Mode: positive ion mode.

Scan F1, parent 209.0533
209.054 ... 1000 [C9H12ClF2O+ precursor]
181.059 ... 369 [C8H12ClF2+ (CO lost)]
127.012 ... 272 [C4H6ClF2+ (C5H6O lost)]
165.028 ... 51 [C7H8ClF2+ (C2H4O lost)]
140.991 ... 49 [C4H4ClF2O+ (C5H8 lost)]
167.007 ... 47 [C6H6ClF2O+ (C3H6 lost)]
191.043 ... 47 [C9H10ClF2+ (H2O lost)]
143.007 ... 28 [C4H6ClF2O+ (C5H6 lost)]
180.065 ... 17
153.028 ... 16 [C6H8ClF2+ (C3H4O lost)]
95.049 ... 14
167.043 ... 13
126.018 ... 12
125.015 ... 11
Call: Level 4: C9H12ClF2O+. Retention time: 6.6 min.

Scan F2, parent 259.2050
259.205 ... 1000 [C18H27O+ precursor]
241.195 ... 129 [C18H25+ (H2O lost)]
161.132 ... 77 [C12H17+ (C6H10O lost)]
147.117 ... 74 [C11H15+ (C7H12O lost)]
133.101 ... 67 [C10H13+ (C8H14O lost)]
175.148 ... 62 [C13H19+ (C5H8O lost)]
159.117 ... 52 [C12H15+ (C6H12O lost)]
105.070 ... 44 [C8H9+ (C10H18O lost)]
171.116 ... 40 [C13H15+ (C5H12O lost)]
145.101 ... 36 [C11H13+ (C7H14O lost)]
185.132 ... 35 [C14H17+ (C4H10O lost)]
119.085 ... 34 [C9H11+ (C9H16O lost)]
131.085 ... 33 [C10H11+ (C8H16O lost)]
173.132 ... 32 [C13H17+ (C5H10O lost)]
Call: Composition C18H27O+; not identified further. Estimated probability 1.00. Retention time: 8.8 min.

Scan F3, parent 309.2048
221.117 ... 1000 [C13H17O3+ (C5H12O lost)]
253.143 ... 965 [C14H21O4+ (C4H8 lost)]
115.039 ... 344 [C5H7O3+ (C13H22O lost)]
309.206 ... 304 [C18H29O4+ precursor]
193.122 ... 119 [C12H17O2+ (C6H12O2 lost)]
165.054 ... 95 [C9H9O3+ (C9H20O lost)]
273.127 ... 80
277.180 ... 66 [C17H25O3+ (CH4O lost)]
203.106 ... 58
175.111 ... 53 [C12H15O+ (C6H14O3 lost)]
197.081 ... 50 [C10H13O4+ (C8H16 lost)]
179.107 ... 40 [C11H15O2+ (C7H14O2 lost)]
133.101 ... 40
161.060 ... 30
Call: Likely formula C18H28O4 ([M+H]+, ion C18H29O4+). Estimated probability 0.95. Retention time: 10.8 min.

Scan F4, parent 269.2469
109.101 ... 1000 [C8H13+ (C9H20O2 lost)]
123.117 ... 860 [C9H15+ (C8H18O2 lost)]
137.132 ... 508 [C10H17+ (C7H16O2 lost)]
191.179 ... 444 [C14H23+ (C3H10O2 lost)]
269.246 ... 355 [C17H33O2+ precursor]
149.132 ... 345
163.148 ... 344
95.085 ... 343 [C7H11+ (C10H22O2 lost)]
233.226 ... 332 [C17H29+ (2 H2O lost)]
127.112 ... 329 [C8H15O+ (C9H18O lost)]
111.117 ... 253 [C8H15+ (C9H18O2 lost)]
151.148 ... 224 [C11H19+ (C6H14O2 lost)]
135.117 ... 216 [C10H15+ (C7H18O2 lost)]
121.101 ... 209 [C9H13+ (C8H20O2 lost)]
Call: Composition C17H33O2+; not identified further. Estimated probability 1.00. Retention time: 13.1 min.

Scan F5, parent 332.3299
332.331 ... 1000 [C23H42N+ precursor]
119.085 ... 850 [C9H11+]
212.237 ... 207 [C14H30N+ (C9H12 lost)]
214.253 ... 35 [C14H32N+ (C9H10 lost)]
Call: Composition C23H42N+; not identified further. Likely class: Benzene and substituted derivatives. Estimated probability 1.00. Retention time: 14.7 min.

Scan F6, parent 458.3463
315.179 ... 1000 [C16H27O6+ (C9H21N lost)]
133.086 ... 986
165.091 ... 820 [C10H13O2+]
121.065 ... 728 [C8H9O+]
291.231 ... 440
209.117 ... 361 [C12H17O3+]
247.205 ... 312 [C17H27O+]
177.111 ... 155
147.080 ... 114 [C10H11O+]
227.127 ... 95 [C12H19O4+]
441.320 ... 89
271.153 ... 88 [C14H23O5+ (C11H25NO lost)]
93.070 ... 32 [C7H9+]
149.095 ... 31
Call: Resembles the [M+NH4]+ spectrum of MG 18:3 (m/z 370.2952); the precursor differs by +C4H8O2. Formula C25H44O6, [M+NH4]+. Treat the relationship as a lead only. Retention time: 16.6 min.

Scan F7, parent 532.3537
375.171 ... 1000 [C21H28O4P+ (C10H23N lost)]
431.234 ... 795 [C25H36O4P+ (C6H15N lost)]
487.296 ... 292 [C29H44O4P+ (C2H7N lost)]
213.125 ... 58 [C8H22O4P+]
191.143 ... 36
319.108 ... 36
Call: Formula C31H50NO4P ([M+H]+), rings plus double bonds: 8. No structure assigned. Retention time: 17.8 min.

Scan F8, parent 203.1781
203.179 ... 1000 [C15H23+ precursor]
133.101 ... 135 [C10H13+ (C5H10 lost)]
147.117 ... 132 [C11H15+ (C4H8 lost)]
119.085 ... 84 [C9H11+ (C6H12 lost)]
161.132 ... 62 [C12H17+ (C3H6 lost)]
121.101 ... 59 [C9H13+ (C6H10 lost)]
105.070 ... 43 [C8H9+ (C7H14 lost)]
107.085 ... 27 [C8H11+ (C7H12 lost)]
95.085 ... 25 [C7H11+ (C8H12 lost)]
109.101 ... 21 [C8H13+ (C7H10 lost)]
91.054 ... 21 [C7H7+ (C8H16 lost)]
175.148 ... 21 [C13H19+ (C2H4 lost)]
135.117 ... 19 [C10H15+ (C5H8 lost)]
93.070 ... 11 [C7H9+ (C8H14 lost)]
Call: Composition C15H23+; not identified further. Estimated probability 1.00. Retention time: 20.9 min.

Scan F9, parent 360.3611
360.361 ... 1000 [C25H46N+ precursor]
268.299 ... 277 [C18H38N+ (C7H8 lost)]
91.054 ... 180 [C7H7+]
119.085 ... 26 [C9H11+]
344.294 ... 6
Call: Cetalkonium, CCCCCCCCCCCCCCCC[N+](C)(C)Cc1ccccc1 or a close isomer (C25H46N, [M]+). Estimated probability 0.97. Retention time: 21.4 min.
Candidates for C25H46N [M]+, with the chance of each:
  Cetalkonium, CCCCCCCCCCCCCCCC[N+](C)(C)Cc1ccccc1 97%
  other 3%

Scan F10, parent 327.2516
273.205 ... 1000 [C15H29O4+ (C4H6 lost)]
255.195 ... 834 [C15H27O3+ (C4H8O lost)]
327.252 ... 540 [C19H35O4+ precursor]
191.179 ... 336 [C14H23+ (C5H12O4 lost)]
209.189 ... 300 [C14H25O+ (C5H10O3 lost)]
237.184 ... 165 [C15H25O2+ (C4H10O2 lost)]
309.241 ... 147 [C19H33O3+ (H2O lost)]
95.085 ... 134 [C7H11+]
135.117 ... 122 [C10H15+ (C9H20O4 lost)]
98.984 ... 111
109.101 ... 101 [C8H13+]
121.101 ... 87 [C9H13+]
201.163 ... 87
139.112 ... 73 [C9H15O+ (C10H20O3 lost)]
Call: Likely formula C19H34O4 ([M+H]+, ion C19H35O4+). Estimated probability 0.77. Retention time: 22.9 min.
Candidates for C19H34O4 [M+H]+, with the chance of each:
  1,6-dioxacyclohenicosane-7,21-dione, O=C1CCCCCCCCCCCCCC(=O)OCCCCO1 48%
  other 52%

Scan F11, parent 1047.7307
184.073 ... 1000 [C5H15NO4P+]
524.370 ... 887
104.107 ... 815 [C5H14NO+]
506.359 ... 159 [C26H53NO6P+]
258.109 ... 25
341.305 ... 20
Call: Composition C52H109N2O14P2+; not identified further. Estimated probability 0.99. Retention time: 23.1 min.

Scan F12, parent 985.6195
461.262 ... 1000
504.305 ... 332 [C23H48NNaO7P+]
443.252 ... 128
341.305 ... 57
117.090 ... 26
164.007 ... 24
145.997 ... 21
552.262 ... 20
Call: Composition C46H96N2NaO14P2+; not identified further. Estimated probability 0.97. Retention time: 23.9 min.

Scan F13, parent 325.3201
142.159 ... 1000 [C9H20N+ (C11H21NO lost)]
325.322 ... 353 [C20H41N2O+ precursor]
184.169 ... 105 [C11H22NO+ (C9H19N lost)]
227.211 ... 100 [C13H27N2O+ (C7H14 lost)]
198.185 ... 67 [C12H24NO+ (C8H17N lost)]
95.085 ... 48 [C7H11+]
140.143 ... 47 [C9H18N+ (C11H23NO lost)]
109.101 ... 34
186.185 ... 33
182.153 ... 32
213.196 ... 30
97.101 ... 22
Call: Composition C20H41N2O+; not identified further. Estimated probability 0.96. Retention time: 25.4 min.

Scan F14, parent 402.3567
174.149 ... 1000 [C9H20NO2+]
269.247 ... 547 [C17H33O2+ (C6H15NO2 lost)]
156.138 ... 291 [C9H18NO+]
402.358 ... 215 [C23H48NO4+ precursor]
98.096 ... 81 [C6H12N+]
116.107 ... 53 [C6H14NO+]
95.085 ... 25
114.091 ... 24
384.348 ... 23
Call: Likely formula C23H47NO4 ([M+H]+, ion C23H48NO4+). Estimated probability 0.98. Retention time: 26.2 min.

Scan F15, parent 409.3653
97.101 ... 1000 [C7H13+]
319.299 ... 934 [C22H39O+ (C4H10O2 lost)]
111.117 ... 702 [C8H15+]
355.319 ... 583 [C22H43O3+ (C4H6 lost)]
337.309 ... 547 [C22H41O2+ (C4H8O lost)]
309.314 ... 486 [C21H41O+ (C5H8O2 lost)]
95.085 ... 451 [C7H11+]
109.101 ... 422 [C8H13+]
123.117 ... 319 [C9H15+]
301.288 ... 302
125.132 ... 263 [C9H17+]
291.304 ... 255 [C21H39+ (C5H10O3 lost)]
135.116 ... 206 [C10H15+]
137.132 ... 192 [C10H17+]
Call: Composition C26H49O3+; not identified further. Estimated probability 0.93. Retention time: 28.9 min.

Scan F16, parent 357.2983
171.101 ... 1000 [C9H15O3+ (C12H26O lost)]
189.112 ... 572 [C9H17O4+ (C12H24 lost)]
125.096 ... 341 [C8H13O+]
97.101 ... 118 [C7H13+]
153.091 ... 111 [C9H13O2+]
143.106 ... 91 [C8H15O2+]
273.205 ... 84 [C15H29O4+ (C6H12 lost)]
255.195 ... 77 [C15H27O3+ (C6H14O lost)]
135.080 ... 58 [C9H11O+]
115.039 ... 46 [C5H7O3+]
107.085 ... 44 [C8H11+]
Call: Likely formula C21H40O4 ([M+H]+, ion C21H41O4+). Likely class: Fatty Acyls. Estimated probability 0.99. Retention time: 29.7 min.

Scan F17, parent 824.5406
184.073 ... 1000 [C5H15NO4P+]
294.315 ... 776 [C20H40N+]
392.291 ... 684 [C20H43NO4P+]
147.080 ... 159 [C10H11O+]
312.326 ... 118 [C20H42NO+]
397.235 ... 111 [C18H38O7P+]
131.085 ... 107 [C10H11+]
143.085 ... 102 [C11H11+]
171.116 ... 100 [C13H15+]
317.172 ... 99 [C12H30O7P+]
157.101 ... 98 [C12H13+]
109.065 ... 85 [C7H9O+]
91.054 ... 82 [C7H7+]
149.096 ... 76 [C10H13O+]
Call: Composition C45H79NO10P+; not identified further. Estimated probability 0.92. Retention time: 32.5 min.

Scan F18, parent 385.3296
385.330 ... 1000 [C23H45O4+ precursor]
95.085 ... 300 [C7H11+]
101.060 ... 287 [C5H9O2+]
109.101 ... 209 [C8H13+]
97.101 ... 131 [C7H13+]
123.117 ... 114 [C9H15+]
109.065 ... 81 [C7H9O+]
367.335 ... 79
97.065 ... 74 [C6H9O+]
111.117 ... 63 [C8H15+]
137.132 ... 51 [C10H17+]
267.268 ... 40 [C18H35O+ (C5H10O3 lost)]
285.278 ... 39 [C18H37O2+ (C5H8O2 lost)]
337.310 ... 36 [C22H41O2+ (CH4O2 lost)]
Call: Composition C23H45O4+; not identified further. Estimated probability 0.99. Retention time: 32.6 min.
Candidates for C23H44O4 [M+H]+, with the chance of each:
  [3-(hydroxymethyl)oxetan-3-yl]methyl octadecanoate, CCCCCCCCCCCCCCCCCC(=O)OCC1(CO)COC1 23%
  other 77%

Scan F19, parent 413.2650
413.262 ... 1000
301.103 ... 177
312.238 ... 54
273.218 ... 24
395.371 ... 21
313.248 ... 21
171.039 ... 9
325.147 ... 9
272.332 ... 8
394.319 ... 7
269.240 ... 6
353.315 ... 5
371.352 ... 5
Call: No annotation. Retention time: 33.0 min.

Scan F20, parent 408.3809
144.138 ... 1000 [C8H18NO+]
115.112 ... 171 [C7H15O+]
127.112 ... 107 [C8H15O+]
97.101 ... 89 [C7H13+]
282.279 ... 76 [C18H36NO+ (C8H14O lost)]
135.117 ... 61 [C10H15+]
247.242 ... 60 [C18H31+ (C8H19NO2 lost)]
109.101 ... 56 [C8H13+]
265.252 ... 55 [C18H33O+ (C8H17NO lost)]
95.085 ... 54 [C7H11+]
121.101 ... 48 [C9H13+]
149.132 ... 36
126.128 ... 32
111.117 ... 27
Call: Composition C26H50NO2+; not identified further. Estimated probability 0.92. Retention time: 33.8 min.

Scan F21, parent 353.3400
353.340 ... 1000 [C23H45O2+ precursor]
299.294 ... 830 [C19H39O2+ (C4H6 lost)]
95.085 ... 147 [C7H11+]
109.101 ... 120 [C8H13+]
97.101 ... 108 [C7H13+]
281.283 ... 103 [C19H37O+ (C4H8O lost)]
123.117 ... 81 [C9H15+]
111.117 ... 68 [C8H15+]
103.075 ... 41 [C5H11O2+]
137.132 ... 39 [C10H17+]
149.132 ... 26
263.273 ... 25
125.132 ... 25
135.116 ... 25
Call: Ion formula probably C23H45O2+. Estimated probability 0.88. Retention time: 44.4 min.

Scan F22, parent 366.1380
186.076 ... 1000 [C8H12NO4+ (C6H12O6 lost)]
138.055 ... 749 [C7H8NO2+]
144.065 ... 737 [C6H10NO3+]
126.055 ... 541 [C6H8NO2+]
204.086 ... 450 [C8H14NO5+ (C6H10O5 lost)]
168.065 ... 255 [C8H10NO3+ (C6H14O7 lost)]
96.044 ... 78 [C5H6NO+]
127.039 ... 75 [C6H7O3+]
97.028 ... 69 [C5H5O2+]
98.060 ... 65 [C5H8NO+]
128.143 ... 60
97.101 ... 60
331.336 ... 59
349.346 ... 56
Call: Putatively Glycan Lacto-N-biose (C14H25NO11, [M+H-H2O]+): C1(OC2C(O)C(CO)OC(O)C2NC(C)=O)OC(CO)C(O)C(O)C1O Isomers are not excluded. Retention time: 45.5 min.

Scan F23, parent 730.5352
184.072 ... 1000 [C5H15NO4P+]
711.785 ... 304
713.381 ... 131
512.392 ... 127
631.764 ... 121
674.495 ... 115
443.349 ... 105
670.562 ... 105
475.430 ... 96
647.618 ... 92
687.289 ... 79
693.763 ... 66
671.565 ... 38
Call: phosphatidylcholine; PC 32:2; C40H76NO8P; [M+H]+. Retention time: 47.2 min.

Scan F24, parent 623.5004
95.085 ... 1000 [C7H11+]
91.054 ... 819 [C7H7+]
131.085 ... 690 [C10H11+]
93.070 ... 583 [C7H9+]
109.101 ... 579 [C8H13+]
105.070 ... 553 [C8H9+]
119.085 ... 551 [C9H11+]
117.070 ... 534 [C9H9+]
145.101 ... 402 [C11H13+]
623.502 ... 333 [C41H67O4+ precursor]
107.085 ... 311 [C8H11+]
133.101 ... 297 [C10H13+]
123.117 ... 261 [C9H15+]
129.070 ... 230 [C10H9+]
Call: Composition C41H67O4+; not identified further. Estimated probability 0.98. Retention time: 52.0 min.

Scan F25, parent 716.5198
575.503 ... 1000 [C37H67O4+ (C2H8NO4P lost)]
237.221 ... 105 [C16H29O+]
184.073 ... 105 [C5H15NO4P+]
265.252 ... 103 [C18H33O+]
135.117 ... 92 [C10H15+]
121.101 ... 91 [C9H13+]
95.086 ... 87 [C7H11+]
109.101 ... 61 [C8H13+]
97.101 ... 56 [C7H13+]
149.132 ... 45 [C11H17+]
123.117 ... 40 [C9H15+]
111.117 ... 40
308.295 ... 40
219.210 ... 34
Call: Composition C39H75NO8P+; not identified further. Estimated probability 1.00. Retention time: 52.6 min.

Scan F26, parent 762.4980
621.484 ... 1000 [C39H66NaO4+ (C2H8NO4P lost)]
184.073 ... 678
164.008 ... 580 [C2H8NNaO4P+]
120.966 ... 407
599.503 ... 249
313.273 ... 179 [C19H37O3+]
185.077 ... 81
463.221 ... 66 [C23H37NaO6P+]
719.460 ... 64 [C39H69NaO8P+ (C2H5N lost)]
186.077 ... 63
415.221 ... 46 [C19H37NaO6P+]
145.997 ... 39
639.494 ... 37
433.232 ... 33
Call: Composition C41H74NNaO8P+; not identified further. Estimated probability 0.94. Retention time: 52.9 min.

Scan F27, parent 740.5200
599.503 ... 1000 [C39H67O4+ (C2H8NO4P lost)]
313.273 ... 539 [C19H37O3+]
184.073 ... 142 [C5H15NO4P+]
186.077 ... 80
203.179 ... 73 [C15H23+]
185.077 ... 61
119.085 ... 44 [C9H11+]
239.237 ... 42 [C16H31O+]
95.085 ... 42 [C7H11+]
330.278 ... 40
681.482 ... 35
367.284 ... 34
133.101 ... 31
109.101 ... 28
Call: Composition C41H75NO8P+; not identified further. Likely class: Glycerophospholipids. Estimated probability 1.00. Retention time: 53.7 min.

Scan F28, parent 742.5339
184.073 ... 1000 [C5H15NO4P+]
601.518 ... 835 [C39H69O4+ (C2H8NO4P lost)]
95.085 ... 657 [C7H11+]
109.101 ... 399 [C8H13+]
121.101 ... 360 [C9H13+]
135.117 ... 309 [C10H15+]
123.117 ... 229 [C9H15+]
265.252 ... 196 [C18H33O+]
93.070 ... 194 [C7H9+]
97.101 ... 193 [C7H13+]
263.237 ... 171 [C18H31O+]
107.085 ... 167 [C8H11+]
149.132 ... 160 [C11H17+]
306.279 ... 125 [C20H36NO+]
Call: Composition C41H77NO8P+; not identified further. Likely class: Glycerophospholipids. Estimated probability 1.00. Retention time: 53.8 min.

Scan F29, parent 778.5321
637.518 ... 1000 [C42H69O4+ (C2H8NO4P lost)]
95.085 ... 331 [C7H11+]
131.085 ... 246 [C10H11+]
91.054 ... 179 [C7H7+]
119.085 ... 164 [C9H11+]
105.070 ... 164 [C8H9+]
93.070 ... 163 [C7H9+]
327.290 ... 160 [C20H39O3+]
109.101 ... 153 [C8H13+]
117.070 ... 148 [C9H9+]
145.101 ... 147 [C11H13+]
107.086 ... 113 [C8H11+]
253.251 ... 102
97.101 ... 100 [C7H13+]
Call: Composition C44H77NO8P+; not identified further. Estimated probability 0.97. Retention time: 54.0 min.

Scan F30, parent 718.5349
95.085 ... 1000 [C7H11+]
577.518 ... 753 [C37H69O4+ (C2H8NO4P lost)]
109.101 ... 653 [C8H13+]
97.101 ... 380 [C7H13+]
123.117 ... 276 [C9H15+]
121.101 ... 250 [C9H13+]
135.117 ... 233 [C10H15+]
308.294 ... 217 [C20H38NO+]
265.252 ... 200 [C18H33O+]
111.117 ... 157 [C8H15+]
282.279 ... 154 [C18H36NO+]
313.273 ... 147 [C19H37O3+]
239.237 ... 134 [C16H31O+]
149.132 ... 118 [C11H17+]
Call: Composition C39H77NO8P+; not identified further. Likely class: Glycerophospholipids. Estimated probability 0.99. Retention time: 55.3 min.

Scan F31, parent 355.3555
103.075 ... 1000 [C5H11O2+]
97.101 ... 519 [C7H13+]
95.085 ... 491 [C7H11+]
135.117 ... 403 [C10H15+]
121.101 ... 372 [C9H13+]
117.091 ... 347 [C6H13O2+]
285.009 ... 330
109.101 ... 285 [C8H13+]
107.085 ... 281 [C8H11+]
149.132 ... 275 [C11H17+]
97.065 ... 258 [C6H9O+]
125.096 ... 246 [C8H13O+]
139.111 ... 226 [C9H15O+]
93.070 ... 210 [C7H9+]
Call: Composition C23H47O2+; not identified further. Estimated probability 0.99. Retention time: 56.0 min.

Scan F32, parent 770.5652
629.548 ... 1000 [C41H73O4+ (C2H8NO4P lost)]
184.073 ... 475 [C5H15NO4P+]
95.085 ... 181 [C7H11+]
341.303 ... 139
121.101 ... 95 [C9H13+]
109.101 ... 80 [C8H13+]
107.085 ... 75 [C8H11+]
163.147 ... 73 [C12H19+]
267.268 ... 55 [C18H35O+]
93.070 ... 51 [C7H9+]
637.840 ... 49
97.101 ... 47 [C7H13+]
91.055 ... 43 [C7H7+]
123.117 ... 40 [C9H15+]
Call: Composition C43H81NO8P+; not identified further. Estimated probability 1.00. Retention time: 57.5 min.

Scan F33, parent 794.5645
653.548 ... 1000 [C43H73O4+ (C2H8NO4P lost)]
184.073 ... 221 [C5H15NO4P+]
264.268 ... 200 [C18H34N+]
95.085 ... 141 [C7H11+]
341.305 ... 101 [C21H41O3+]
91.054 ... 88 [C7H7+]
93.070 ... 85 [C7H9+]
109.101 ... 84 [C8H13+]
119.085 ... 76 [C9H11+]
105.070 ... 64 [C8H9+]
203.179 ... 61 [C15H23+]
356.294 ... 58 [C24H38NO+]
97.101 ... 56 [C7H13+]
186.077 ... 56
Call: Composition C45H81NO8P+; not identified further. Likely class: Glycerophospholipids. Estimated probability 1.00. Retention time: 57.6 min.

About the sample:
Organism or sample type: Mus musculus
Acquired on: LTQ Orbitrap Velos
Treatment: mock (PBS)
Material: brain cortex
Method: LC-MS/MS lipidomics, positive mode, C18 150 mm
Strain: C57BL/6J
Time: 1 days
Extract: MPLEx chloroform/methanol, lipid phase
Data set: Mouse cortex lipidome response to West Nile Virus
